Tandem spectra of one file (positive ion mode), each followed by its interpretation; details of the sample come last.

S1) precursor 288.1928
++++ [60-100%]: [143.1182 [C7H15N2O+]]
+++ [25-60%]: [86.0965 [C5H12N+]]
++ [5-25%]: [72.0811 [C4H10N+], 75.0556 [C2H7N2O+], 118.0865 [C5H12NO2+], 128.1073 [C7H14NO+], 144.1215, 171.1131 [C8H15N2O2+], 271.1654 [C13H23N2O4+], 272.0919]
+ [0-5%]: [69.0703, 70.0655, 84.0809, 96.0444, 111.0443, 116.0707 [C5H10NO2+], 127.0394, 130.0502, 207.0658, 208.8835, 225.1599, 271.0811]
What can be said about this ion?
Likely formula C13H25N3O4 ([M+H]+, ion C13H26N3O4+). (p = 0.93). RT = 1.9 min.
Possible structures for C13H25N3O4 [M+H]+ (probability): 0.23 Gly-Ile-Val, CCC(C)C(NC(=O)CN)C(=O)NC(C(=O)O)C(C)C | 0.07 Gly-Leu-Val, CC(C)CC(NC(=O)CN)C(=O)NC(C(=O)O)C(C)C | 0.70 something else

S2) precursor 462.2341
++++ [60-100%]: [265.1436 [C15H21O4+]]
+++ [25-60%]: [247.1331 [C15H19O3+]]
++ [5-25%]: [93.0699 [C7H9+], 97.0286 [C5H5O2+], 126.8949, 135.0807 [C9H11O+], 138.0916, 147.0809 [C10H11O+], 161.0961 [C11H13O+], 165.0912 [C10H13O2+], 173.0976, 175.0757 [C11H11O2+], 201.1280 [C14H17O+], 203.1073 [C13H15O2+], 211.1122 [C15H15O+], 217.1226 [C14H17O2+], 229.1222 [C15H17O2+], 266.1468, 284.3244, 398.9987]
+ [0-5%]: [122.0347, 339.3489]
Annotation?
Likely formula C21H32O10 ([M+NH4]+, ion C21H36NO10+). Likely class: Prenol lipids. (p = 0.95). RT = 1.8 min.
Possible structures for C21H32O10 [M+NH4]+ (probability): 0.43 dihydrophaseic acid 4-O-glucoside, CC(C=CC1(O)C2(C)COC1(C)CC(OC1OC(CO)C(O)C(O)C1O)C2)=CC(=O)O | 0.11 CC1C2(OC3OC(CO)C(O)C(O)C3O)CC34CC(=O)OC3(CC(O)C4C)C1(C)CO2 | 0.46 something else

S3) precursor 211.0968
++++ [60-100%]: [149.0600 [C9H9O2+], 167.0705 [C9H11O3+]]
+++ [25-60%]: [105.0337 [C7H5O+]]
++ [5-25%]: [55.0547 [C4H7+], 70.0655, 86.0965, 88.0758, 95.0492 [C6H7O+], 96.0444, 110.0602, 113.9642, 150.0632, 164.0702, 165.0549 [C9H9O3+], 166.0864, 187.9173, 188.9249, 193.0976, 193.1340, 193.9305, 194.0818, 195.1229]
Identity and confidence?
Likely formula C11H14O4 ([M+H]+, ion C11H15O4+). (p = 0.90). RT = 1.8 min.
Possible structures for C11H14O4 [M+H]+ (probability): 0.15 2-(2-Hydroxyethoxy)ethyl benzoate, O=C(OCCOCCO)c1ccccc1 | 0.85 something else

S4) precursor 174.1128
++++ [60-100%]: [125.0028, 156.1020 [C8H14NO2+]]
+++ [25-60%]: [106.9921]
++ [5-25%]: [69.0703 [C5H9+], 71.0495 [C4H7O+], 72.0810 [C4H10N+], 83.0857 [C6H11+], 86.0965 [C5H12N+], 87.0442 [C4H7O2+], 95.0856 [C7H11+], 97.0077, 97.0649 [C6H9O+], 100.1122 [C6H14N+], 110.0968 [C7H12N+], 111.0806 [C7H11O+], 128.1071 [C7H14NO+], 128.1436, 138.0917 [C8H12NO+], 139.0758 [C8H11O2+], 141.0915, 158.0033, 174.1126 [precursor]]
Best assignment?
Composition C8H16NO3+; not identified further. (p = 0.93). RT = 1.8 min

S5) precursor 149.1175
++++ [60-100%]: [73.0651 [C4H9O+]]
++ [5-25%]: [59.0496 [C3H7O+], 100.0244, 105.0336, 128.0196]
+ [0-5%]: [74.0685, 82.0140, 84.0446, 86.9929, 95.0491, 104.0530, 105.0034, 109.0651, 110.0089, 121.0288, 122.0193, 130.9668]
Best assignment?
Likely formula C7H16O3 ([M+H]+, ion C7H17O3+). Likely class: Organooxygen compounds. (p = 0.98). RT = 1.9 min

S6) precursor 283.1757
++++ [60-100%]: [89.0598 [C4H9O2+ (piece *CCOCCO)]]
+++ [25-60%]: [133.0863 [C6H13O3+ (piece *CCOCCOCCO)]]
++ [5-25%]: [177.1126 [C8H17O4+ (piece *CCOCCOCCOCCO)]]
+ [0-5%]: [87.0442 [C4H7O2+], 90.0632, 99.0443, 134.0896, 239.1495 [C10H23O6+]]
What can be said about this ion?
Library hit: Hexaethylene glycol; C12H26O7; [M+H]+; OCCOCCOCCOCCOCCOCCO. Belongs to Organic oxygen compounds / Organooxygen compounds. RT = 1.9 min

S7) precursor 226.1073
++++ [60-100%]: [180.0658 [C9H10NO3+], 226.1075 [precursor]]
+++ [25-60%]: [125.0965 [C8H13O+], 126.0553 [C6H8NO2+], 134.0604 [C8H8NO+]]
++ [5-25%]: [55.0547 [C4H7+], 69.0338 [C4H5O+], 83.0493 [C5H7O+], 99.0441 [C5H7O2+], 101.0598 [C5H9O2+], 106.0652 [C7H8N+], 107.0856 [C8H11+], 120.0462, 123.0807 [C8H11O+], 131.0568, 151.1120 [C10H15O+], 152.0710 [C8H10NO2+], 167.0706 [C9H11O3+], 180.1021 [C10H14NO2+], 198.0768 [C9H12NO4+], 208.0974 [C11H14NO3+], 209.1538]
Best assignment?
Likely formula C11H15NO4 ([M+H]+, ion C11H16NO4+). (p = 0.79). RT = 1.9 min

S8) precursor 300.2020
++++ [60-100%]: [89.0598 [C4H9O2+ (piece *CCOCCO)]]
+++ [25-60%]: [133.0863 [C6H13O3+ (piece *CCOCCOCCO)], 283.1754 [C12H27O7+]]
++ [5-25%]: [177.1125]
+ [0-5%]: [87.0443, 90.0632, 134.0895, 195.1233, 239.1491, 284.1785]
Best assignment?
Hexaethylene glycol, OCCOCCOCCOCCOCCOCCO; C12H26O7, [M+NH4]+. No standard was run. Likely class: Organooxygen compounds. (p = 0.94). RT = 1.9 min.
Possible structures for C12H26O7 [M+NH4]+ (probability): 0.94 Hexaethylene glycol, OCCOCCOCCOCCOCCOCCO | 0.06 something else

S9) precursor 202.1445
++++ [60-100%]: [156.1385 [C9H18NO+]]
++ [5-25%]: [81.0701 [C6H9+], 86.0965 [C5H12N+], 95.0857 [C7H11+], 109.0651 [C7H9O+], 128.1438 [C8H18N+], 139.0758 [C8H11O2+], 143.1183, 146.1180 [C7H16NO2+], 156.1020 [C8H14NO2+], 157.1419, 169.0864, 184.1335 [C10H18NO2+], 185.0448, 202.1444 [precursor]]
+ [0-5%]: [60.0449, 86.0602, 107.0859, 123.0807 [C8H11O+], 144.1387 [C8H18NO+], 166.1231 [C10H16NO+], 167.0342]
Best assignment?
Likely formula C10H19NO3 ([M+H]+, ion C10H20NO3+). (p = 0.84). RT = 2.0 min

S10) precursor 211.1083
++++ [60-100%]: [105.0337 [C7H5O+], 149.0599 [C9H9O2+], 193.0977 [C10H13N2O2+]]
+++ [25-60%]: [165.0548 [C9H9O3+], 165.1025 [C9H13N2O+], 167.0708 [C9H11O3+], 193.9306, 211.1079 [precursor]]
++ [5-25%]: [87.0441 [C4H7O2+], 88.0758 [C4H10NO+], 95.0492 [C6H7O+], 101.0598 [C5H9O2+], 111.0554 [C5H7N2O+], 123.0445 [C7H7O2+], 123.0806 [C8H11O+], 125.0712 [C6H9N2O+], 147.0921 [C9H11N2+], 150.0632, 151.0394 [C8H7O3+], 164.1072, 187.9172, 193.1340]
What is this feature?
Composition C10H15N2O3+; not identified further. (p = 0.92). RT = 1.9 min

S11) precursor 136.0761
++++ [60-100%]: [91.0543 [C7H7+]]
+++ [25-60%]: [136.0760 [precursor]]
++ [5-25%]: [55.9349, 67.0546 [C5H7+], 79.0545 [C6H7+], 81.0701 [C6H9+], 92.0576, 93.0699 [C7H9+], 95.0857, 107.0857, 114.9711, 119.0494 [C8H7O+], 128.9510]
+ [0-5%]: [59.0496 [C3H7O+], 82.0652 [C5H8N+], 91.8891, 92.9814, 95.0492 [C6H7O+], 109.0764, 110.0600 [C6H8NO+], 120.0447]
What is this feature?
Composition C8H10NO+; not identified further. (p = 1.00). RT = 1.9 min

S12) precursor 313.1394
++++ [60-100%]: [236.0919 [C12H14NO4+], 260.0919 [C14H14NO4+], 278.1025 [C14H16NO5+]]
+++ [25-60%]: [166.0865 [C9H12NO2+], 192.1022 [C11H14NO2+], 208.0972 [C11H14NO3+], 218.0813 [C12H12NO3+], 235.1077 [C12H15N2O3+]]
++ [5-25%]: [101.0598 [C5H9O2+], 149.0600 [C9H9O2+], 162.0914 [C10H12NO+], 180.1025 [C10H14NO2+], 190.0867 [C11H12NO2+], 217.0970 [C12H13N2O2+], 232.0972 [C13H14NO3+], 237.0956, 250.1073 [C13H16NO4+], 253.1183 [C12H17N2O4+], 261.0954, 267.1486, 279.1061, 296.1129 [C14H18NO6+]]
Which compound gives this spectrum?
Likely formula C14H20N2O6 ([M+H]+, ion C14H21N2O6+). (p = 0.84). RT = 1.8 min

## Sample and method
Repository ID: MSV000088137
